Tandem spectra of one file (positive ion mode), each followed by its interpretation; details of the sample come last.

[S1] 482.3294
446.3080 ... 100 = C27H44NO2S+ (loss of 2 H2O) / 108.0477 ... 93 = C3H10NOS+ / 464.3187 ... 67 = C27H46NO3S+ (loss of H2O) / 382.3101 ... 48 = C26H40NO+ (loss of CH8O3S) / 400.3203 ... 45 = C26H42NO2+ (loss of CH6O2S) / 75.0263 ... 44 = C3H7S+ / 98.0599 ... 34 = C5H8NO+ / 428.2980 ... 14 = C27H42NOS+ (loss of 3 H2O) / 107.0855 ... 14 = C8H11+ / 339.2678 ... 13 = C24H35O+ (loss of C3H13NO3S)
Interpretation: Ion C27H48NO4S+, likely [M+H]+ of C27H47NO4S; structure open. Class: Steroids and steroid derivatives. Confidence 0.95. Observed at 6.1 min.
Possible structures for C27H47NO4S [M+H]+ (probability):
- CC(CCC(=O)NCCS(C)=O)C1CCC2C3C(O)CC4CC(O)CCC4(C)C3CCC12C: 0.27
- CC(CCC(=O)NCCS(C)=O)C1CCC2C3CCC4CC(O)CCC4(C)C3CC(O)C12C: 0.11
- CC(CCC(=O)NCCS(C)=O)C1CCC2C3CC(O)C4CC(O)CCC4(C)C3CCC12C (in silico): 0.06
- other: 0.56

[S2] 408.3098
355.2627 ... 100 = C24H35O2+ (loss of 2 H2O + NH3) / 373.2731 ... 52 = C24H37O3+ (loss of H2O + NH3) / 107.0855 ... 12 = C8H11+ / 105.0698 ... 11 = C8H9+ / 213.1635 ... 11 = C16H21+ (loss of C8H21NO4) / 119.0854 ... 11 = C9H11+ / 145.1012 ... 10 = C11H13+ / 81.0698 ... 10 = C6H9+ / 95.0855 ... 9 = C7H11+ / 93.0698 ... 9 = C7H9+
Interpretation: The ion is C24H42NO4+. Class: Steroids and steroid derivatives. Confidence 1.00. Observed at 6.1 min.

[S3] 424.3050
371.2574 ... 100 = C24H35O3+ (loss of 2 H2O + NH3) / 353.2470 ... 31 = C24H33O2+ (loss of H9NO3) / 424.3050 ... 14 = precursor / 335.2373 ... 9 = C24H31O+ (loss of H11NO4) / 159.1168 ... 7 = C12H15+ / 145.1011 ... 6 = C11H13+ / 389.2671 ... 6 / 95.0854 ... 5 = C7H11+ / 119.0855 ... 4 = C9H11+ / 107.0855 ... 4 = C8H11+
Interpretation: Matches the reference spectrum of 3-Dehydrocholic acid. Formula C24H38O5, ion [M+NH4]+, structure CC(CCC(=O)O)C1CCC2C3C(O)CC4CC(=O)CCC4(C)C3CC(O)C12C. Stereochemistry is not determined. Belongs to Lipids and lipid-like molecules / Steroids and steroid derivatives. Observed at 6.1 min.

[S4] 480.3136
75.0262 ... 100 = C3H7S+ / 462.3033 ... 29 = C27H44NO3S+ (loss of H2O) / 92.0528 ... 20 = C3H10NS+ / 444.2939 ... 18 = C27H42NO2S+ (loss of 2 H2O) / 480.3143 ... 18 = precursor / 107.0853 ... 8 = C8H11+ / 426.2812 ... 8 = C27H40NOS+ (loss of 3 H2O) / 159.1168 ... 7 = C12H15+ / 98.0601 ... 7 = C5H8NO+ / 108.0479 ... 7 = C3H10NOS+
Interpretation: The ion is C27H46NO4S+. Class: Steroids and steroid derivatives. Confidence 0.99. Observed at 6.1 min.

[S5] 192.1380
119.0491 ... 100 = C8H7O+ (piece *C(=O)c1cccc(C)c1) / 192.1382 ... 61 = precursor / 109.0647 ... 10 = C7H9O+ (loss of C5H9N) / 72.0443 ... 7 = C3H6NO+ (loss of C9H12) / 100.0755 ... 5 = C5H10NO+ (piece *C(=O)N(CC)CC) / 91.0543 ... 5 = C7H7+ (piece *c1cccc(C)c1) / 146.0964 ... 3
Interpretation: Putatively DEET (C12H17NO, [M+H]+): CCN(CC)C(=O)c1cccc(C)c1. Class: Benzenoids > Benzene and substituted derivatives. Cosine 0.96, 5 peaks. Observed at 6.1 min.

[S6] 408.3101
355.2625 ... 100 = C24H35O2+ (loss of 2 H2O + NH3) / 373.2732 ... 51 = C24H37O3+ (loss of H2O + NH3) / 119.0855 ... 13 = C9H11+ / 145.1009 ... 12 = C11H13+ / 107.0853 ... 12 = C8H11+ / 213.1634 ... 11 = C16H21+ (loss of C8H21NO4) / 105.0699 ... 11 = C8H9+ / 95.0854 ... 11 = C7H11+ / 159.1168 ... 10 = C12H15+ / 81.0698 ... 10 = C6H9+
Interpretation: The ion is C24H42NO4+. Class: Steroids and steroid derivatives. Confidence 1.00. Observed at 6.2 min.

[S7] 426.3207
355.2624 ... 100 = C24H35O2+ (loss of H9NO3) / 373.2728 ... 51 = C24H37O3+ (loss of 2 H2O + NH3) / 145.1010 ... 11 = C11H13+ / 159.1166 ... 10 = C12H15+ / 119.0854 ... 9 = C9H11+ / 213.1635 ... 9 = C16H21+ / 107.0854 ... 9 = C8H11+ / 105.0698 ... 9 = C8H9+ / 95.0854 ... 8 = C7H11+ / 147.1167 ... 8 = C11H15+
Interpretation: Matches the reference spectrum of cholic acid. Formula C24H40O5, ion [M+NH4]+, structure CC(CCC(=O)O)C1CCC2C3C(O)CC4CC(O)CCC4(C)C3CC(O)C12C. Belongs to Lipids and lipid-like molecules / Steroids and steroid derivatives. Observed at 6.2 min.

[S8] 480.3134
75.0262 ... 100 = C3H7S+ / 92.0527 ... 20 = C3H10NS+ / 462.3040 ... 17 = C27H44NO3S+ (loss of H2O) / 480.3144 ... 8 = precursor / 414.3017 ... 7 / 444.2906 ... 6 / 95.0853 ... 4 = C7H11+ / 432.3127 ... 4 / 93.0696 ... 3 / 107.0856 ... 3
Interpretation: Ion C27H46NO4S+, likely [M+H]+ of C27H45NO4S; structure open. Class: Steroids and steroid derivatives. Confidence 0.90. Observed at 6.2 min.
Possible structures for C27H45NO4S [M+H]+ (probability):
- CSCCNC(=O)CCC(C)C1CCC2C3C(=O)C(O)C4CC(O)CCC4(C)C3CCC12C (in silico): 0.17
- CSCCNC(=O)CCC(C)C1CCC2C3C(O)CC4CC(O)CCC4(C)C3CC(=O)C12C (in silico): 0.07
- other: 0.76

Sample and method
Species: Mus musculus
Instrument: Q Exactive
Material: cecum
Genotype: Baat knockout
Extract: 70% methanol
Title: BAAT knockout mouse metabolome
MassIVE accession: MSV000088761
